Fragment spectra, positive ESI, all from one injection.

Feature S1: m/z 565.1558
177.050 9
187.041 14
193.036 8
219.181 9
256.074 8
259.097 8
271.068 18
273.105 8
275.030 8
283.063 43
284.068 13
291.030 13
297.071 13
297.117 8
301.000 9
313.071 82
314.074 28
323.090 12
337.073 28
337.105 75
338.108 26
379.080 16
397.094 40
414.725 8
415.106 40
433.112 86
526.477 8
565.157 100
Ion C26H29O14+, likely [M+H]+ of C26H28O14; structure open. Retention 118 s.
Peaks: 565.157 C26H29O14+ precursor; 433.112 C21H21O10+; 337.105 C20H17O5+; 323.090 C19H15O5+; 313.071 C17H13O6+; 297.117 C11H21O9+; 283.063 C9H15O10+; 259.097 C15H15O4+; 193.036 C6H9O7+

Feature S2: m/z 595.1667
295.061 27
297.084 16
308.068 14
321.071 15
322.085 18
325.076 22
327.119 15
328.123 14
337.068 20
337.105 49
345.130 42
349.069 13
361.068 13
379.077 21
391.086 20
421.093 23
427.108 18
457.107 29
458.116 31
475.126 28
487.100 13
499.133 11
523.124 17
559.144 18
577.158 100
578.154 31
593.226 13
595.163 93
The ion is C27H31O15+. Retention 125 s.
Peaks: 595.163 C27H31O15+ precursor; 577.158 C27H29O14+ loss of H2O; 559.144 C27H27O13+ loss of 2 H2O; 523.124 C27H23O11+ loss of H8O4; 475.126 C23H23O11+; 427.108 C15H23O14+; 391.086 C15H19O12+; 345.130 C19H21O6+; 337.105 C20H17O5+; 337.068 C19H13O6+; 327.119 C26H15+; 325.076 C11H17O11+; 297.084 C10H17O10+; 295.061 C17H11O5+

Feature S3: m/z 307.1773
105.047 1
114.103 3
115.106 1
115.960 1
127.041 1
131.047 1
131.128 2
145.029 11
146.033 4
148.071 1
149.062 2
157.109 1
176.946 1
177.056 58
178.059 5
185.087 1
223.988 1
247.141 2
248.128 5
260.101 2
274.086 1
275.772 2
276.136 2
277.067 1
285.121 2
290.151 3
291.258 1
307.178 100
[M+H]+ of C15H22N4O3. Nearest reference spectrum Feruloyl agmatine, COc1cc(C=CC(=O)NCCCCN=C(N)N)ccc1O; the fit is partial, so an isomer is as likely. Belongs to Cinnamic acids and derivatives. Retention 117 s.
Peaks: 307.178 C15H23N4O3+ precursor; 290.151 C15H20N3O3+ loss of NH3; 248.128 C14H18NO3+ loss of CH5N3; 177.056 C10H9O3+; 145.029 C9H5O2+; 131.128 C5H15N4+; 114.103 C5H12N3+

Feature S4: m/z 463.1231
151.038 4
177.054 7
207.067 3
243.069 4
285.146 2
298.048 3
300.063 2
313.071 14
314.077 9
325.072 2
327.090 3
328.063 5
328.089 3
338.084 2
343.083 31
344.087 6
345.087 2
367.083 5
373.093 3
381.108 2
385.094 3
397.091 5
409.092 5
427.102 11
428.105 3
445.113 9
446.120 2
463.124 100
The ion is C22H23O11+. Class: Flavonoids. Retention 161 s.
Peaks: 463.124 C22H23O11+ precursor; 445.113 C22H21O10+ loss of H2O; 427.102 C22H19O9+ loss of 2 H2O; 409.092 C22H17O8+ loss of 3 H2O; 397.091 C21H17O8+ loss of CH6O3; 385.094 C20H17O8+ loss of C2H6O3; 373.093 C19H17O8+ loss of C3H6O3; 367.083 C20H15O7+ loss of C2H8O4; 343.083 C18H15O7+; 325.072 C18H13O6+; 313.071 C17H13O6+; 285.146 C18H21O3+; 243.069 C7H15O9+; 207.067 C11H11O4+; 177.054 C10H9O3+; 151.038 C8H7O3+

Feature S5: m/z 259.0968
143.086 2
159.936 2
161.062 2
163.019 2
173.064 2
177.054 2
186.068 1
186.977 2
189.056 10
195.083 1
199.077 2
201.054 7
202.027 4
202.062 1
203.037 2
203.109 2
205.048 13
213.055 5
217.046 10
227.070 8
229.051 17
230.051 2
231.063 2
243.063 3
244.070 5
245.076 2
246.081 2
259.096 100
The ion is C15H15O4+. Retention 121 s.
Peaks: 259.096 C15H15O4+ precursor; 243.063 C14H11O4+ loss of CH4; 231.063 C13H11O4+ loss of C2H4; 229.051 C13H9O4+ loss of C2H6; 227.070 C14H11O3+ loss of CH4O; 213.055 C13H9O3+ loss of C2H6O; 205.048 C11H9O4+ loss of C4H6; 201.054 C12H9O3+ loss of C3H6O; 189.056 C11H9O3+ loss of C4H6O; 177.054 C10H9O3+ loss of C5H6O; 143.086 C11H11+

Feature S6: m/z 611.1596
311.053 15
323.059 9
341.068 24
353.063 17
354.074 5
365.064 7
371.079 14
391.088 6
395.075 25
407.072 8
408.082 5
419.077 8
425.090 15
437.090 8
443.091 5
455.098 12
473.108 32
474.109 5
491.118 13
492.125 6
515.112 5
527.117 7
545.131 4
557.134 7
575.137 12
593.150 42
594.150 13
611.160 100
The ion is C27H31O16+. Retention 112 s.
Peaks: 611.160 C27H31O16+ precursor; 593.150 C27H29O15+ loss of H2O; 575.137 C27H27O14+ loss of 2 H2O; 545.131 C26H25O13+ loss of CH6O3; 527.117 C26H23O12+ loss of CH8O4; 491.118 C23H23O12+; 473.108 C23H21O11+; 437.090 C16H21O14+; 425.090 C15H21O14+; 391.088 C15H19O12+; 353.063 C19H13O7+; 341.068 C18H13O7+; 323.059 C11H15O11+; 311.053 C17H11O6+

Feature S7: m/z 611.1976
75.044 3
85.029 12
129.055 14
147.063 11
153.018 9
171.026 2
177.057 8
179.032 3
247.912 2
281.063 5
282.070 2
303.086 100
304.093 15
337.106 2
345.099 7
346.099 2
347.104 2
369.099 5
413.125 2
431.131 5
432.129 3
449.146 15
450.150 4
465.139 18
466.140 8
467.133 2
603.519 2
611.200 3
C28H34O15, [M+H]+: Hesperidin or an isomer (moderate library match). COc1ccc(C2CC(=O)c3c(O)cc(OC4OC(COC5OC(C)C(O)C(O)C5O)C(O)C(O)C4O)cc3O2)cc1O The isomer Neohesperidin (COc1ccc(C2CC(=O)c3c(O)cc(OC4OC(CO)C(O)C(O)C4OC4OC(C)C(O)C(O)C4O)cc3O2)cc1O) fits about as well. Compound class: Phenylpropanoids and polyketides > Flavonoids. Retention 145 s.
Peaks: 611.200 C28H35O15+ precursor; 465.139 C22H25O11+; 449.146 C22H25O10+; 431.131 C22H23O9+; 413.125 C22H21O8+; 345.099 C18H17O7+; 303.086 C16H15O6+; 179.032 C9H7O4+; 153.018 C7H5O4+; 129.055 C6H9O3+; 85.029 C4H5O2+

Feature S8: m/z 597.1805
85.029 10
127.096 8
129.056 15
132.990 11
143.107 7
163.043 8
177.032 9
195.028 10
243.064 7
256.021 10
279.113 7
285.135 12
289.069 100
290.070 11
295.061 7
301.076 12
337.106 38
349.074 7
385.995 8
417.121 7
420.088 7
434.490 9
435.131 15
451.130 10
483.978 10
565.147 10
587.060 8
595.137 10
The ion is C27H33O15+. Class: Flavonoids. Retention 149 s.
Peaks: 435.131 C21H23O10+; 349.074 C13H17O11+; 337.106 C20H17O5+; 301.076 C9H17O11+; 295.061 C17H11O5+; 289.069 C15H13O6+; 285.135 C14H21O6+; 243.064 C14H11O4+; 195.028 C9H7O5+; 143.107 C8H15O2+; 129.056 C6H9O3+; 85.029 C4H5O2+

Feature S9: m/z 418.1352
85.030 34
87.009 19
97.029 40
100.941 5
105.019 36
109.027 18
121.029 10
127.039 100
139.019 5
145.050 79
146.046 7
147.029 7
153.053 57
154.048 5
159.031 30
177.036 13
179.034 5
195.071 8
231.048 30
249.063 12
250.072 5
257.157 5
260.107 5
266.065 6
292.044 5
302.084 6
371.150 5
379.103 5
The ion is C17H24NO11+. Class: Organooxygen compounds. Retention 159 s.
Peaks: 266.065 C12H12NO6+; 250.072 C12H12NO5+; 231.048 C9H11O7+; 179.034 C9H7O4+; 153.053 C8H9O3+; 147.029 C5H7O5+; 145.050 C6H9O4+; 127.039 C6H7O3+; 121.029 C7H5O2+; 109.027 C6H5O2+; 105.019 C3H5O4+; 97.029 C5H5O2+

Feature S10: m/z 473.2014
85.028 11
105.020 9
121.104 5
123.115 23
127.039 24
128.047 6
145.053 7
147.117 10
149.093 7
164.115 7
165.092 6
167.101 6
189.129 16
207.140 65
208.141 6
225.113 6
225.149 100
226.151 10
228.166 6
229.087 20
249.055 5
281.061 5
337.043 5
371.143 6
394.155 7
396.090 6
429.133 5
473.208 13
Ion C22H33O11+, likely [M+H]+ of C22H32O11; structure open. Retention 144 s.
Peaks: 249.055 C16H9O3+; 229.087 C14H13O3+; 225.149 C13H21O3+; 225.113 C12H17O4+; 189.129 C13H17O+; 165.092 C10H13O2+; 147.117 C11H15+; 127.039 C6H7O3+; 85.028 C4H5O2+

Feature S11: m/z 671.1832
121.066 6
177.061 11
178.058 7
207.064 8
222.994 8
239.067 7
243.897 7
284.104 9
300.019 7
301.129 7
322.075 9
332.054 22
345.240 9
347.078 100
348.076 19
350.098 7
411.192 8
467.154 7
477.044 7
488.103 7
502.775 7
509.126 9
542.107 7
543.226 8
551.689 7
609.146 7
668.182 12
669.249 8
Ion C29H35O18+, likely [M+H]+ of C29H34O18; structure open. Retention 149 s.
Peaks: 609.146 C27H29O16+ loss of C2H6O2; 509.126 C23H25O13+; 467.154 C22H27O11+; 347.078 C17H15O8+; 301.129 C14H21O7+; 222.994 C2H7O12+; 207.064 C11H11O4+; 121.066 C8H9O+

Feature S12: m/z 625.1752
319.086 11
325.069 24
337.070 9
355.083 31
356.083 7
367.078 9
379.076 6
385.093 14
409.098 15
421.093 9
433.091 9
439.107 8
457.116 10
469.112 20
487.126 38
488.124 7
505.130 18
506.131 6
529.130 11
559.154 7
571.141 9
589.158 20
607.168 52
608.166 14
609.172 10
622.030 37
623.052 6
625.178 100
The ion is C28H33O16+. Retention 129 s.
Peaks: 625.178 C28H33O16+ precursor; 607.168 C28H31O15+ loss of H2O; 589.158 C28H29O14+ loss of 2 H2O; 571.141 C28H27O13+ loss of 3 H2O; 529.130 C26H25O12+ loss of C2H8O4; 505.130 C24H25O12+; 439.107 C16H23O14+; 409.098 C15H21O13+; 385.093 C20H17O8+; 367.078 C20H15O7+; 355.083 C19H15O7+; 337.070 C19H13O6+; 325.069 C18H13O6+; 319.086 C9H19O12+

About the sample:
Species: Citrus sinensis
Acquired on: maXis 4G
Preparation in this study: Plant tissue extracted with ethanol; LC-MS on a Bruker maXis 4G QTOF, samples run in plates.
Genotype: rootstock: Swingle
Health: Sick
Strain: Valencia
Hlb disease rating: 4.5
Material: Leaf
Study: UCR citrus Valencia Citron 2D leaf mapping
